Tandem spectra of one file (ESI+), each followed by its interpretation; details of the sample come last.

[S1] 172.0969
83.0497 7 C5H7O+
86.0605 5 C4H8NO+
87.0446 100 C4H7O2+
88.0488 5
89.0715 10
100.1126 7 C6H14N+
101.0602 8 C5H9O2+
107.9517 3
111.0444 16 C6H7O2+
114.1293 4
125.9628 3
128.1436 5
129.0547 9 C6H9O3+
130.9682 5
148.9772 12
150.0163 4
155.0703 17 C8H11O3+
172.0968 25 C8H14NO3+ precursor
Which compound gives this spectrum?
Composition C8H14NO3+; not identified further. Retention 1.5 min.

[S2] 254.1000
86.0612 2
87.0446 69 C4H7O2+
98.9767 2
101.0613 9
158.9991 3
172.0967 100 C8H14NO3+
173.1025 14
186.1123 10 C9H16NO3+
194.0809 3
204.9350 2
205.0044 2
208.0628 3
213.9253 6
222.9443 2
250.9418 2
254.0992 14 C10H17NNaO5+ precursor
Annotation?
Likely formula C10H17NO5 ([M+Na]+, ion C10H17NNaO5+). Class: Carboxylic acids and derivatives. This ion alone may not settle the call. Retention 1.4 min.

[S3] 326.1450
81.0341 9 C5H5O+
85.0290 75 C4H5O2+
87.0082 27 C3H3O3+
89.0611 4
97.0289 30 C5H5O2+
99.0446 11 C5H7O2+
105.0186 100 C3H5O4+
106.0230 3
109.0287 23 C6H5O2+
127.0391 74 C6H7O3+
128.0427 6
145.0495 28 C6H9O4+
150.0934 4
159.0288 12 C6H7O5+
166.0862 22 C9H12NO2+
231.0536 23
232.0565 4
249.0610 8 C9H13O8+
What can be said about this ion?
Composition C12H24NO9+; not identified further. Class: Organooxygen compounds. Retention 1.1 min.

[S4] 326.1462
81.0347 12
85.0290 83 C4H5O2+
87.0083 25 C3H3O3+
89.0612 18
97.0291 31 C5H5O2+
99.0454 11
105.0186 98 C3H5O4+
109.0301 19
122.0974 7
127.0391 100 C6H7O3+
133.0875 16
145.0517 30
150.0931 6
166.0862 48 C9H12NO2+
218.9805 23
231.0537 24
249.0644 6
283.1778 11
What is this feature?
Composition C12H24NO9+; not identified further. Class: Organooxygen compounds. Retention 0.8 min.

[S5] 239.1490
87.0454 4
89.0602 100 C4H9O2+
90.0644 4
107.0718 4
133.0860 46 C6H13O3+
134.0907 4
143.0036 5
149.0612 2
151.0979 2
161.0139 2
163.0389 16
164.0448 6
172.0993 2
177.1142 4
194.9465 9
195.1253 4
217.9631 6
239.1492 8 C10H23O6+ precursor
What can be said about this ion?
Composition C10H23O6+; not identified further. Class: Organooxygen compounds. May be an in-source fragment. Retention 1.1 min.

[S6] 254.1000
86.0609 2
87.0446 69 C4H7O2+
101.0608 5 C5H9O2+
103.0772 2
112.0774 2
158.9981 3
163.0402 4
172.0968 100 C8H14NO3+
173.1031 11
176.9392 2
177.0092 4
186.1153 12
186.9935 3
194.0804 3
205.0038 3
208.0629 4
213.9257 13
Identity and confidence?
Likely formula C10H17NO5 ([M+Na]+, ion C10H17NNaO5+). Class: Carboxylic acids and derivatives. This ion alone may not settle the call. Retention 1.3 min.

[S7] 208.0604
98.9757 14
116.9862 12
137.0472 30 C7H7NO2+•
147.0459 18
149.0596 16 C9H9O2+
150.0569 19
158.9965 11
163.0263 17 C8H5NO3+•
165.0421 29 C8H7NO3+•
168.0292 11 C7H6NO4+
177.0096 11
178.0498 89 C9H8NO3+
179.0558 10
180.0655 100 C9H10NO3+
181.0691 13
183.0525 14 C8H9NO4+•
193.0369 35 C9H7NO4+•
208.0637 48
Best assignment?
Composition C10H10NO4+; not identified further. Retention 1.5 min.

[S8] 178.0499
91.0548 2
95.0496 9 C6H7O+
117.0337 3
119.0493 6 C8H7O+
122.0602 10 C7H8NO+
123.0444 2
133.0285 4
135.0316 8
141.0544 2
145.0284 7
146.0315 2
150.0550 100 C8H8NO2+
151.0584 12
172.9527 2
178.0497 37 C9H8NO3+ precursor
Identity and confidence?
Composition C9H8NO3+; not identified further. May be an in-source fragment. Retention 1.4 min.

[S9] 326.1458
81.0349 15
85.0290 83 C4H5O2+
87.0083 28 C3H3O3+
89.0611 8
97.0300 38
99.0457 12
105.0187 100 C3H5O4+
106.0230 4
109.0289 26 C6H5O2+
127.0392 95 C6H7O3+
128.0436 7
133.0877 8
145.0497 36 C6H9O4+
159.0290 13 C6H7O5+
166.0866 29 C9H12NO2+
231.0539 35
249.0639 7
283.1794 8
Best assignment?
Composition C12H24NO9+; not identified further. Class: Organooxygen compounds. Retention 1.0 min.

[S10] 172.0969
83.0497 6 C5H7O+
86.0607 4 C4H8NO+
87.0446 100 C4H7O2+
88.0480 6
89.0714 10
100.1125 6 C6H14N+
101.0602 7 C5H9O2+
107.9509 3
111.0444 14 C6H7O2+
125.9616 3
127.0756 3
128.1434 4
129.0548 9 C6H9O3+
130.9664 6
148.9771 11
150.0142 3
155.0704 15 C8H11O3+
172.0968 23 C8H14NO3+ precursor
Best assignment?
Composition C8H14NO3+; not identified further. Retention 1.4 min.

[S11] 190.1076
87.0446 100 C4H7O2+
88.0480 4
88.0772 4
101.0612 2
105.9634 9
116.9678 7
116.9876 2
130.0864 60 C6H12NO2+
131.0903 4
136.0412 2
139.9840 12
146.0604 5
158.9986 2
164.0368 6
167.9647 2
167.9795 17
173.0834 2
190.1077 9 C8H16NO4+ precursor
Best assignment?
Composition C8H16NO4+; not identified further. Class: Carboxylic acids and derivatives. Retention 0.9 min.

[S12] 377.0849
121.1629 2
145.0297 2
147.0458 7
163.0390 58 C9H7O3+ caffeoyl acylium
164.0441 7
169.0275 2
179.0343 2 C9H7O4+ (piece *OC(=O)C=Cc1ccc(O)c(O)c1)
185.0212 31 C9H6NaO3+
197.0422 12 C7H10NaO5+
215.0526 72 C7H12NaO6+
216.0582 3
231.0146 11
231.2473 2
244.9210 2
359.0805 11
377.0845 100 C16H18NaO9+ precursor
Annotation?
Chlorogenic Acid, C16H18O9, [M+Na]+, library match (level 2). SMILES O=C(C=Cc1ccc(O)c(O)c1)OC1CC(O)(C(=O)O)CC(O)C1O Regioisomers cannot be ruled out by MS2. Class: Organic oxygen compounds / Organooxygen compounds. Retention 1.0 min.

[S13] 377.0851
107.1412 3
119.1551 3
130.9962 3
131.9660 3
147.0460 15
163.0390 63 C9H7O3+
164.0439 6
169.0284 6
170.0825 5
170.2126 4
185.0208 24 C9H6NaO3+
197.0445 7 C9H9O5+
215.0560 66 C9H11O6+
216.7671 3
231.0146 13
359.0757 9 C16H16NaO8+
377.0851 100 C16H18NaO9+ precursor
Identity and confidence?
Formula C16H18O9, ion [M+Na]+. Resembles Chlorogenic Acid (O=C(C=Cc1ccc(O)c(O)c1)OC1CC(O)(C(=O)O)CC(O)C1O) but not peak for peak; possibly an isomer. (Organic oxygen compounds > Organooxygen compounds). Retention 0.9 min.

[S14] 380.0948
106.1388 2
109.1034 2
135.0449 4 C8H7O2+
145.0299 3
163.0389 47 C9H7O3+
185.0439 4 C8H9O5+
218.0428 14 C9H9NNaO4+
237.0099 2
380.0953 100 C15H19NNaO9+ precursor
What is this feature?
Likely formula C15H19NO9 ([M+Na]+, ion C15H19NNaO9+). Retention 1.2 min.

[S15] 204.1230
85.0296 5
86.0614 6
87.0446 95 C4H7O2+
88.0771 12
101.0602 100 C5H9O2+
121.0664 18
130.0866 42 C6H12NO2+
139.9837 4
144.1036 20
146.0601 30
147.0458 13
158.0813 34 C7H12NO3+
160.0983 4
163.0403 5
163.9423 13
178.0500 23
188.0709 40
204.1256 25 C9H18NO4+ precursor
What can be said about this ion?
Composition C9H18NO4+; not identified further. Class: Carboxylic acids and derivatives. Retention 1.3 min.

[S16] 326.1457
81.0348 12
85.0290 77 C4H5O2+
87.0091 29
89.0609 13
97.0291 42 C5H5O2+
99.0452 13
105.0187 95 C3H5O4+
109.0300 20
127.0391 100 C6H7O3+
128.0435 7
133.0878 16
145.0498 42 C6H9O4+
148.0404 11
159.0314 4
166.0865 31 C9H12NO2+
231.0504 29 C9H11O7+
249.0631 5
283.1776 5
What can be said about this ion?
Composition C12H24NO9+; not identified further. Class: Organooxygen compounds. Retention 0.9 min.

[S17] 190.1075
83.0497 2
86.0607 4
87.0446 100 C4H7O2+
88.0480 6
88.0762 6 C4H10NO+
101.0601 2
105.9631 5
116.9665 6
130.0864 77 C6H12NO2+
131.0901 5
139.9820 10
148.0965 2
162.0549 5
167.9770 16
173.0809 3
190.1075 10 C8H16NO4+ precursor
Annotation?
Composition C8H16NO4+; not identified further. Class: Carboxylic acids and derivatives. Retention 1.5 min.

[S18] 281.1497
107.0495 1 C7H7O+
133.0648 1
134.0601 7 C8H8NO+
135.0635 1
148.0759 1
157.0131 1
176.0705 3 C10H10NO2+
205.9739 1
220.0970 1
233.9938 1
235.1440 21 C13H19N2O2+
236.1473 4
281.1495 100 C14H21N2O4+ precursor
What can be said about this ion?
Tentative composition C14H21N2O4+. Class: Carboxylic acids and derivatives. Retention 0.8 min.
Chance of each structure for C14H20N2O4 [M+H]+: CCC(C)C(N=Cc1c(CO)cnc(C)c1O)C(=O)O 0.17; Val-Tyr, CC(C)C(N)C(=O)NC(Cc1ccc(O)cc1)C(=O)O 0.03; not listed 0.80

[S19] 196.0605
95.0496 3
122.0601 5 C7H8NO+
135.0315 4
138.0661 2
140.0705 3
145.0282 2
150.0550 77 C8H8NO2+
151.0584 8
177.0545 2
178.0498 100 C9H8NO3+
179.0532 12
196.0605 4 C9H10NO4+ precursor
What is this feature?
Composition C9H10NO4+; not identified further. Retention 1.5 min.

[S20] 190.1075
86.0605 2
87.0446 100 C4H7O2+
88.0479 5
88.0762 5 C4H10NO+
105.9633 7
116.9664 7
129.0183 2
130.0864 81 C6H12NO2+
131.0899 7
139.9822 12
148.0966 2
167.9769 21
190.1074 9 C8H16NO4+ precursor
What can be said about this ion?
Composition C8H16NO4+; not identified further. Class: Carboxylic acids and derivatives. Retention 1.3 min.

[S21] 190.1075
86.0607 3
87.0446 100 C4H7O2+
88.0481 5
88.0763 6 C4H10NO+
101.0602 2
105.9634 7
116.0708 2
116.9665 7
130.0864 72 C6H12NO2+
131.0904 5
139.9822 12
148.0970 2
167.9770 17
168.9780 2
190.1074 9 C8H16NO4+ precursor
Identity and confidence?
Composition C8H16NO4+; not identified further. Class: Carboxylic acids and derivatives. Retention 1.4 min.

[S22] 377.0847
135.0456 3
145.0302 5
147.0462 5
163.0389 51 C9H7O3+
164.0444 5
169.0276 2
179.0337 4 C9H7O4+
185.0209 25 C9H6NaO3+
186.0265 2
197.0451 12 C9H9O5+
199.0625 1
215.0525 67 C7H12NaO6+
216.0558 7
231.0147 4
233.0287 1
359.0728 11 C16H16NaO8+
360.0843 3
377.0840 100 C16H18NaO9+ precursor
Best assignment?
C16H18O9, seen as [M+Na]+. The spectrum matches Chlorogenic Acid, O=C(C=Cc1ccc(O)c(O)c1)OC1CC(O)(C(=O)O)CC(O)C1O (MSI level 2). The isomer Cryptochlorogenic acid (O=C(C=Cc1ccc(O)c(O)c1)OC1C(O)CC(O)(C(=O)O)CC1O) fits about as well. (Organic oxygen compounds / Organooxygen compounds). Retention 1.1 min.

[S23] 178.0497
88.0230 3
91.0556 3
95.0497 11 C6H7O+
117.0350 3
119.0508 8
122.0602 10 C7H8NO+
133.0284 16 C8H5O2+
135.0317 9
145.0286 11
146.0335 4
150.0550 100 C8H8NO2+
151.0395 5 C8H7O3+
151.0605 10
155.9769 3
161.0255 3
172.9528 6
174.9872 3
178.0498 34 C9H8NO3+ precursor
Which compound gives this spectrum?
Composition C9H8NO3+; not identified further. Retention 1.2 min.
Chance of each structure: 5-Methoxyisatin, COc1ccc2c(c1)C(=O)C(=O)N2 as [M+H]+ 0.10; 2-Hydroxy-7-methoxy-2H-1,4-benzoxazin-3(4H)-one, COc1ccc2c(c1)OC(O)C(=O)N2 as [M+H-H2O]+ 0.03; not listed 0.87

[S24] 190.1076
87.0446 100 C4H7O2+
88.0480 4
88.0772 4
101.0614 3
105.9634 7
116.9678 7
130.0864 58 C6H12NO2+
131.0901 5
139.9823 12
146.0618 2
167.9647 3
167.9795 19
173.0832 2
190.1074 11 C8H16NO4+ precursor
Identity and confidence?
Composition C8H16NO4+; not identified further. Class: Carboxylic acids and derivatives. Retention 1.0 min.

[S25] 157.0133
78.9977 3
88.9690 2
90.9482 3
97.0080 13
106.9923 11
107.9506 2
111.0080 100 C5H3O3+
112.0112 6
125.0027 32
125.9611 4
128.9508 14
129.0184 20 C5H5O4+
135.9454 7
139.0026 69
140.0061 6
146.9613 10
153.9558 5
157.0131 5 C6H5O5+ precursor
What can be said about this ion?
Composition C6H5O5+; not identified further. Retention 0.8 min.
Chance of each structure: Citric acid, O=C(O)CC(O)(CC(=O)O)C(=O)O as [M+H-2H2O]+ 0.30; 2-(2,5-dioxofuran-3-yl)acetic acid, O=C(O)CC1=CC(=O)OC1=O as [M+H]+ 0.17; 2,6-dioxo-3H-pyran-5-carboxylic acid, O=C1CC=C(C(=O)O)C(=O)O1 as [M+H]+ 0.09; O=C1C=C(C(=O)O)CC(=O)O1 as [M+H]+ 0.08; 2-(3-hydroxy-5-oxofuran-2-ylidene)acetic acid, O=C(O)C=C1OC(=O)C=C1O as [M+H]+ 0.03; not listed 0.33

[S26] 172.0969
83.0498 8 C5H7O+
86.0614 3
87.0446 100 C4H7O2+
88.0480 6
89.0714 8
100.1125 9 C6H14N+
101.0612 6
111.0444 15 C6H7O2+
125.9627 4
127.0771 3
128.1452 6
129.0547 9 C6H9O3+
130.9667 6
148.9771 13
149.9423 3
150.0166 3
155.0702 14 C8H11O3+
172.0968 27 C8H14NO3+ precursor
What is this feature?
Composition C8H14NO3+; not identified further. Retention 1.3 min.

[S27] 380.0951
97.0299 1
163.0409 1
185.0423 6 C6H10NaO5+
200.0347 1 C11H6NO3+
218.0424 16 C9H9NNaO4+
219.0489 2 C6H12NaO7+
380.0949 100 C15H19NNaO9+ precursor
Annotation?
Likely formula C15H19NO9 ([M+Na]+, ion C15H19NNaO9+). Retention 1.4 min.

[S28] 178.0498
91.0552 3
95.0496 7 C6H7O+
117.0340 3
119.0494 7 C8H7O+
122.0602 9 C7H8NO+
123.0446 3
133.0288 7 C8H5O2+
135.0316 10
141.0549 3
145.0285 9
150.0550 100 C8H8NO2+
151.0585 13
155.9749 3
172.9524 5
174.9851 3
178.0497 31 C9H8NO3+ precursor
Annotation?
Composition C9H8NO3+; not identified further. Retention 1.3 min.

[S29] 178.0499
95.0496 7 C6H7O+
119.0494 4
122.0602 9 C7H8NO+
135.0315 8
141.0547 3
145.0284 5
150.0550 100 C8H8NO2+
151.0585 11
178.0497 35 C9H8NO3+ precursor
Best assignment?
Composition C9H8NO3+; not identified further. Retention 1.5 min.

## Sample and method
Organism or sample type: Zea mays
Mass spectrometer: Q-Exactive
Method: Q-Exactive LC-MS/MS
Health: infected
Project: 3D-Maize I
